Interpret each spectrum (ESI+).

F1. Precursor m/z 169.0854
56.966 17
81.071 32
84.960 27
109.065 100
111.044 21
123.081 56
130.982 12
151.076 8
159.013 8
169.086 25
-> C9H13O3+; most likely C9H12O3 as [M+H]+. No structure assigned.
Peaks:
- 169.086 = precursor
- 151.076 = C9H11O2+ (H2O lost)
- 123.081 = C8H11O+ (CH2O2 lost)
- 111.044 = C6H7O2+ (C3H6O lost)
- 109.065 = C7H9O+ (C2H4O2 lost)
- 81.071 = C6H9+ (C3H4O3 lost)
Structure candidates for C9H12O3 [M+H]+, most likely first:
- 3-methyl-2-(3-oxobutyl)-2H-furan-5-one, CC(=O)CCC1OC(=O)C=C1C, p=18%
- 3,5-dimethyl-5-(2-oxopropyl)furan-2-one, CC(=O)CC1(C)C=C(C)C(=O)O1, p=14%
- CC(=O)CCC1=C(C)COC1=O (in silico), p=7%
- CC(=O)CC1OC(=O)C(C)=C1C (in silico), p=3%
- none of these, p=58%

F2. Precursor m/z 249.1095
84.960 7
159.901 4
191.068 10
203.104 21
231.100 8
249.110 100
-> Composition C12H18NaO4+; not identified further. This ion alone may not settle the call.
Peaks:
- 249.110 = precursor
- 231.100 = C12H16NaO3+ (H2O lost)
- 203.104 = C11H16NaO2+ (CH2O2 lost)
- 191.068 = C9H12NaO3+ (C3H6O lost)

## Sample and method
Mass spectrometer: Q Exactive
Preparation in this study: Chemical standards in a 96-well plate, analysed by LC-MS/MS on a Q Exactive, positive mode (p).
This injection: method: Q Exactive, positive mode, LC-MS/MS; run type: standard
Dataset: MSMS-Chooser - GNPS00006
Tags: GNPS, Chemical Standards, MSMS-Chooser
